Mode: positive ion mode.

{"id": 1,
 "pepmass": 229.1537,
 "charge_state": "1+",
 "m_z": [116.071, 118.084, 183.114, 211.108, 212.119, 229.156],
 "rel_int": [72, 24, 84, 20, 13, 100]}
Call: Ion C11H21N2O3+, likely [M+H]+ of C11H20N2O3; structure open. Likely class: Carboxylic acids and derivatives. RT = 1.3 min.
Peaks:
- 116.071 = C5H10NO2+ (loss of C6H11NO)
- 183.114 = C9H15N2O2+ (loss of C2H6O)
- 229.156 = C11H21N2O3+ precursor

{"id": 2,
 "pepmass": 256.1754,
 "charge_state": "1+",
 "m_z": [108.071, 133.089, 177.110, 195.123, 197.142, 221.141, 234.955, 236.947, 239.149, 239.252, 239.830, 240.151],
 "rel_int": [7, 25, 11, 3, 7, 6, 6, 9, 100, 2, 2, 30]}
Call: Ion formula C10H26NO6+; adduct and structure open. Another ion of the same compound would help confirm this. RT = 1.8 min.
Peaks:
- 221.141 = C10H21O5+ (loss of H2O + NH3)
- 239.149 = C10H23O6+ (loss of NH3)

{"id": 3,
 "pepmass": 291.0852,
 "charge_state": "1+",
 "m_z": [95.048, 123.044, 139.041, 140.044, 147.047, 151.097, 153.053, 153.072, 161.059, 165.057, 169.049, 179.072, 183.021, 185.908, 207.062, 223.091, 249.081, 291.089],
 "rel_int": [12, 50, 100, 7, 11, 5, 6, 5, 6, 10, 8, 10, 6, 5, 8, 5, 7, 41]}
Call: Formula C15H14O6, ion [M+H]+. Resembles epicatechin (Oc1cc(O)c2c(c1)OC(c1ccc(O)c(O)c1)C(O)C2) but not peak for peak; possibly an isomer. Ambiguous: 3`,4,4`,5,7-Pentahydroxyflavan (Oc1cc(O)c2c(c1)OC(c1ccc(O)c(O)c1)CC2O) fits too. Class: Phenylpropanoids and polyketides / Flavonoids. RT = 1.9 min.
Peaks:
- 95.048 = C6H7O+ (loss of C9H8O5)
- 123.044 = C7H7O2+ (loss of C8H8O4)
- 139.041 = C7H7O3+ (loss of C8H8O3)
- 161.059 = C10H9O2+ (loss of C5H6O4)
- 165.057 = C9H9O3+ (loss of C6H6O3)
- 169.049 = C8H9O4+ (loss of C7H6O2)
- 179.072 = C10H11O3+ (loss of C5H4O3)
- 291.089 = C15H15O6+ precursor

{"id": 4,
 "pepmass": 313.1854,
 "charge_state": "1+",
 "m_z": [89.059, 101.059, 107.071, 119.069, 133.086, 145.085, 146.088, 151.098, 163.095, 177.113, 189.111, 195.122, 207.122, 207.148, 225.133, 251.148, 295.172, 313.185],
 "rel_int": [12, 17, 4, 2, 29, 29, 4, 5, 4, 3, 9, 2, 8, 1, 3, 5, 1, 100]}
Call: Ion C13H29O8+, likely [M+H]+ of C13H28O8; structure open. Likely class: Glycerolipids. RT = 2.0 min.
Peaks:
- 89.059 = C4H9O2+
- 101.059 = C5H9O2+
- 107.071 = C4H11O3+
- 119.069 = C5H11O3+ (loss of C8H18O5)
- 133.086 = C6H13O3+ (loss of C7H16O5)
- 145.085 = C7H13O3+ (loss of C6H16O5)
- 151.098 = C6H15O4+ (loss of C7H14O4)
- 163.095 = C7H15O4+ (loss of C6H14O4)
- 177.113 = C8H17O4+ (loss of C5H12O4)
- 195.122 = C8H19O5+ (loss of C5H10O3)
- 207.122 = C9H19O5+ (loss of C4H10O3)
- 225.133 = C9H21O6+ (loss of C4H8O2)
- 251.148 = C11H23O6+ (loss of C2H6O2)
- 313.185 = C13H29O8+ precursor
Possible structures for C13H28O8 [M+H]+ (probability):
- OCCOCCOCCOCC(O)COCCOCCO (in silico): 0.10
- pentaerythritol ethoxylate (3/4 EO/OH), OCCOCC(COCCO)(COCCO)COCCO: 0.06
- OCCOCCOCCOCCOCC(O)COCCO (in silico): 0.03
- other: 0.81

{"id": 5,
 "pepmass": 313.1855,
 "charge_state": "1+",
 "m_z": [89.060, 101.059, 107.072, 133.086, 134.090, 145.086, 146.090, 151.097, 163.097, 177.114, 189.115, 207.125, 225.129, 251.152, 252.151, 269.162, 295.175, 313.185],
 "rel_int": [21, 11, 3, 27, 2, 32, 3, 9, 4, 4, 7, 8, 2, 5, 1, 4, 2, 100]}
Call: Ion C13H29O8+, likely [M+H]+ of C13H28O8; structure open. Likely class: Glycerolipids. RT = 2.0 min.
Peaks:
- 89.060 = C4H9O2+
- 101.059 = C5H9O2+
- 107.072 = C4H11O3+
- 133.086 = C6H13O3+ (loss of C7H16O5)
- 145.086 = C7H13O3+ (loss of C6H16O5)
- 151.097 = C6H15O4+ (loss of C7H14O4)
- 163.097 = C7H15O4+ (loss of C6H14O4)
- 177.114 = C8H17O4+ (loss of C5H12O4)
- 207.125 = C9H19O5+ (loss of C4H10O3)
- 269.162 = C11H25O7+ (loss of C2H4O)
- 295.175 = C13H27O7+ (loss of H2O)
- 313.185 = C13H29O8+ precursor

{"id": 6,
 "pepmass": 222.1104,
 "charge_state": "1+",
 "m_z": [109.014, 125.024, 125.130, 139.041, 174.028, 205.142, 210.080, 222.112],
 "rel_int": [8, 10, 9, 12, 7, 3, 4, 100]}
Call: Ion C10H17NNaO3+, likely [M+Na]+ of C10H17NO3; structure open. Likely class: Carboxylic acids and derivatives. Another ion of the same compound would help confirm this. RT = 2.1 min.
Peaks:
- 125.024 = C6H5O3+ (loss of C4H12NNa)
- 139.041 = C7H7O3+ (loss of C3H10NNa)
- 222.112 = C10H17NNaO3+ precursor

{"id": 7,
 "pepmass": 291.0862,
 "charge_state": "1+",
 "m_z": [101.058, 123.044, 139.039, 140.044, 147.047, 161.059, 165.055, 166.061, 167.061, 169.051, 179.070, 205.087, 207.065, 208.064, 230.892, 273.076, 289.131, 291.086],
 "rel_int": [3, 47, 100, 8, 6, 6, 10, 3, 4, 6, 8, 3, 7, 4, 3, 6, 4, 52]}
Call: [M+H]+ of C15H14O6. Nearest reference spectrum epicatechin, Oc1cc(O)c2c(c1)OC(c1ccc(O)c(O)c1)C(O)C2; the fit is partial, so an isomer is as likely. Could also be 3`,4,4`,5,7-Pentahydroxyflavan (Oc1cc(O)c2c(c1)OC(c1ccc(O)c(O)c1)CC2O). Compound class: Phenylpropanoids and polyketides / Flavonoids. RT = 2.1 min.
Peaks:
- 123.044 = C7H7O2+ (loss of C8H8O4)
- 139.039 = C7H7O3+ (loss of C8H8O3)
- 161.059 = C10H9O2+ (loss of C5H6O4)
- 165.055 = C9H9O3+ (loss of C6H6O3)
- 169.051 = C8H9O4+ (loss of C7H6O2)
- 179.070 = C10H11O3+ (loss of C5H4O3)
- 207.065 = C11H11O4+ (loss of C4H4O2)
- 273.076 = C15H13O5+ (loss of H2O)
- 291.086 = C15H15O6+ precursor

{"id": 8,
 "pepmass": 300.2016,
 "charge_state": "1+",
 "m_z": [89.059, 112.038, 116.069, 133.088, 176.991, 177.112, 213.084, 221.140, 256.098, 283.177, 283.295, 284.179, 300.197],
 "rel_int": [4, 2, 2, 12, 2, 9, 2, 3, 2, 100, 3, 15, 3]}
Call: Hexaethylene glycol, OCCOCCOCCOCCOCCOCCO; C12H26O7, [M+NH4]+. No standard was run. Likely class: Organooxygen compounds. RT = 2.1 min.
Peaks:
- 89.059 = C4H9O2+ (*CCOCCO)
- 133.088 = C6H13O3+ (*CCOCCOCCO)
- 283.177 = C12H27O7+ (loss of NH3)
Possible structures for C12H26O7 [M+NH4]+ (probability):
- Hexaethylene glycol, OCCOCCOCCOCCOCCOCCO: 0.94
- other: 0.06

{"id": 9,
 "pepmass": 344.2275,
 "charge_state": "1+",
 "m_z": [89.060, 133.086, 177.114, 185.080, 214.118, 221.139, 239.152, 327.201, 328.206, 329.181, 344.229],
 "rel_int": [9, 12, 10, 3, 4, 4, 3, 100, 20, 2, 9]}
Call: heptaethylene glycol, OCCOCCOCCOCCOCCOCCOCCO; C14H30O8, [M+NH4]+. No standard was run. Likely class: Organooxygen compounds. RT = 2.3 min.
Peaks:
- 89.060 = C4H9O2+ (*CCOCCO)
- 133.086 = C6H13O3+ (*CCOCCOCCO)
- 177.114 = C8H17O4+ (*CCOCCOCCOCCO)
- 327.201 = C14H31O8+ (loss of NH3)
- 344.229 = C14H34NO8+ precursor
Possible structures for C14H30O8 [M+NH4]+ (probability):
- heptaethylene glycol, OCCOCCOCCOCCOCCOCCOCCO: 0.96
- other: 0.04

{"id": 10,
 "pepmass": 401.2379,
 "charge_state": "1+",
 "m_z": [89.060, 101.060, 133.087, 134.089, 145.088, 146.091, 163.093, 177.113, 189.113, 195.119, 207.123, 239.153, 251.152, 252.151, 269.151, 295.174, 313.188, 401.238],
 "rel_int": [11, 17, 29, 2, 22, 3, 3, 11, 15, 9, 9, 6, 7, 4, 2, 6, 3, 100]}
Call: Ion C17H37O10+, likely [M+H]+ of C17H36O10; structure open. RT = 2.3 min.
Peaks:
- 89.060 = C4H9O2+
- 101.060 = C5H9O2+
- 133.087 = C6H13O3+
- 145.088 = C7H13O3+
- 177.113 = C8H17O4+
- 189.113 = C9H17O4+
- 195.119 = C15H15+
- 207.123 = C9H19O5+ (loss of C8H18O5)
- 251.152 = C11H23O6+ (loss of C6H14O4)
- 295.174 = C13H27O7+ (loss of C4H10O3)
- 313.188 = C13H29O8+ (loss of C4H8O2)
- 401.238 = C17H37O10+ precursor

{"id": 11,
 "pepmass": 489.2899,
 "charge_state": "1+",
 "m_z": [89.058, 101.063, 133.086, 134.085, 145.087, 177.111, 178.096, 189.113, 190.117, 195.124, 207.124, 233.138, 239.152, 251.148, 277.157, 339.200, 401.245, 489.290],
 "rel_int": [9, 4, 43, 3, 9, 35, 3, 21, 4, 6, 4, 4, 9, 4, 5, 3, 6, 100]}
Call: Ion C21H45O12+, likely [M+H]+ of C21H44O12; structure open. RT = 2.6 min.
Peaks:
- 89.058 = C4H9O2+
- 133.086 = C6H13O3+
- 145.087 = C7H13O3+
- 177.111 = C8H17O4+
- 189.113 = C9H17O4+
- 195.124 = C8H19O5+
- 207.124 = C9H19O5+
- 233.138 = C11H21O5+
- 239.152 = C10H23O6+
- 251.148 = C11H23O6+
- 339.200 = C15H31O8+ (loss of C6H14O4)
- 489.290 = C21H45O12+ precursor

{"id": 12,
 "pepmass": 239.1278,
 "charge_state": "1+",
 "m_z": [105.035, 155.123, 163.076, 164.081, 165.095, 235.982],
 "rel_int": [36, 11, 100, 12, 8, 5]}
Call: Ion C13H19O4+, likely [M+H]+ of C13H18O4; structure open. Likely class: Benzene and substituted derivatives. RT = 4.0 min.
Peaks:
- 105.035 = C7H5O+ (loss of C6H14O3)
- 163.076 = C10H11O2+ (loss of C3H8O2)
Possible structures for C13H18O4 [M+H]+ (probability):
- 1-(2-hydroxypropoxy)propan-2-yl benzoate, CC(O)COCC(C)OC(=O)c1ccccc1: 0.30
- 3-(3-hydroxypropoxy)propyl benzoate, O=C(OCCCOCCCO)c1ccccc1: 0.12
- 2-(2-hydroxypropoxy)propyl benzoate, CC(O)COC(C)COC(=O)c1ccccc1: 0.06
- 1-(1-hydroxypropan-2-yloxy)propan-2-yl benzoate, CC(CO)OCC(C)OC(=O)c1ccccc1: 0.06
- 2-(1-hydroxypropan-2-yloxy)propyl benzoate, CC(CO)OC(C)COC(=O)c1ccccc1: 0.03
- other: 0.43

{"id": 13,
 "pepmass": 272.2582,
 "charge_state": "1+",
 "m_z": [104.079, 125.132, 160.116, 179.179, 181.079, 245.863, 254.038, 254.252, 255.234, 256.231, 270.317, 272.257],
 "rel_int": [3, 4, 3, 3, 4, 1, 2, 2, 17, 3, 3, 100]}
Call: Ion formula C16H34NO2+; adduct and structure open. RT = 6.1 min.
Peaks:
- 125.132 = C9H17+ (loss of C7H17NO2)
- 179.179 = C13H23+ (loss of C3H11NO2)
- 255.234 = C16H31O2+ (loss of NH3)
- 272.257 = C16H34NO2+ precursor

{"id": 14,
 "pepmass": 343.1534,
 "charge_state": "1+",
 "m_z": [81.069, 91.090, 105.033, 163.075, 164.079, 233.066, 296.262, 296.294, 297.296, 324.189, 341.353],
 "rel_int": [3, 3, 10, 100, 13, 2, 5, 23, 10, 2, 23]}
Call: Di(propylene glycol) dibenzoate, CC(COCC(C)OC(=O)c1ccccc1)OC(=O)c1ccccc1 or a close isomer (C20H22O5, [M+H]+). Likely class: Benzene and substituted derivatives. RT = 6.1 min.
Peaks:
- 105.033 = C7H5O+
- 163.075 = C10H11O2+ (loss of C10H12O3)
Possible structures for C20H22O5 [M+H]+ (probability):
- Di(propylene glycol) dibenzoate, CC(COCC(C)OC(=O)c1ccccc1)OC(=O)c1ccccc1: 0.44
- 2-(2-benzoyloxypropoxy)propyl benzoate, CC(COC(=O)c1ccccc1)OCC(C)OC(=O)c1ccccc1: 0.17
- 2-(1-benzoyloxypropan-2-yloxy)propyl benzoate, CC(COC(=O)c1ccccc1)OC(C)COC(=O)c1ccccc1: 0.10
- 3-(3-benzoyloxypropoxy)propyl benzoate, O=C(OCCCOCCCOC(=O)c1ccccc1)c1ccccc1: 0.07
- other: 0.22

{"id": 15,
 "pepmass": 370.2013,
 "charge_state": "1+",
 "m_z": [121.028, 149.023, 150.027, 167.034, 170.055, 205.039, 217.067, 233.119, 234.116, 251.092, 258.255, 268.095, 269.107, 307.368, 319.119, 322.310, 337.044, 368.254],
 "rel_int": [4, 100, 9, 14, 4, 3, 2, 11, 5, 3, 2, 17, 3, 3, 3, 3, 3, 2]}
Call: Ion formula C22H28NO4+; adduct and structure open. Likely class: Benzene and substituted derivatives. RT = 6.5 min.
Peaks:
- 149.023 = C8H5O3+
- 167.034 = C8H7O4+
- 233.119 = C14H17O3+ (loss of C8H11NO)
- 268.095 = C16H14NO3+ (loss of C6H14O)

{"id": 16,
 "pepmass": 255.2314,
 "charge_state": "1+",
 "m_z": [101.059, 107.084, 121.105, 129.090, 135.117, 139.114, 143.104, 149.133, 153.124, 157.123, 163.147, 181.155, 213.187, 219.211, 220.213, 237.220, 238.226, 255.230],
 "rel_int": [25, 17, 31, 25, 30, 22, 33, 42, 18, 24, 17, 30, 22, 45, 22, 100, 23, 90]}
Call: Ion formula C16H31O2+; adduct and structure open. RT = 7.2 min.
Peaks:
- 101.059 = C5H9O2+ (loss of C11H22)
- 107.084 = C8H11+ (loss of C8H20O2)
- 129.090 = C7H13O2+ (loss of C9H18)
- 135.117 = C10H15+ (loss of C6H16O2)
- 139.114 = C9H15O+ (loss of C7H16O)
- 157.123 = C9H17O2+ (loss of C7H14)
- 213.187 = C13H25O2+ (loss of C3H6)
- 219.211 = C16H27+ (loss of 2 H2O)
- 237.220 = C16H29O+ (loss of H2O)
- 255.230 = C16H31O2+ precursor

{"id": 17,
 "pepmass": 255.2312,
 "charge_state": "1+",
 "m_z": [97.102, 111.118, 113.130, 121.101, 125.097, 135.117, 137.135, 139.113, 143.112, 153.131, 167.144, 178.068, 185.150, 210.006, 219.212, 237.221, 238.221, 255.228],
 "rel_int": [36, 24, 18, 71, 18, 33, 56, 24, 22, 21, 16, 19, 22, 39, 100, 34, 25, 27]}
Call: Ion formula C16H31O2+; adduct and structure open. RT = 7.2 min.
Peaks:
- 97.102 = C7H13+ (loss of C9H18O2)
- 111.118 = C8H15+ (loss of C8H16O2)
- 121.101 = C9H13+ (loss of C7H18O2)
- 125.097 = C8H13O+ (loss of C8H18O)
- 135.117 = C10H15+ (loss of C6H16O2)
- 139.113 = C9H15O+ (loss of C7H16O)
- 167.144 = C11H19O+ (loss of C5H12O)
- 219.212 = C16H27+ (loss of 2 H2O)
- 237.221 = C16H29O+ (loss of H2O)

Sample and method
Organism or sample type: Homo sapiens
Mass spectrometer: maXis
Study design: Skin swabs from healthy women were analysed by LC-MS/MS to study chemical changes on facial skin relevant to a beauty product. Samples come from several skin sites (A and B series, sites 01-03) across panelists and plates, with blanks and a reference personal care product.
Sample: method: C18 reverse phase, ESI positive, maXis; material: facial skin swab; extract: ethanol-water 1:1; clinical group: healthy
Data set: Shiseido skin samples
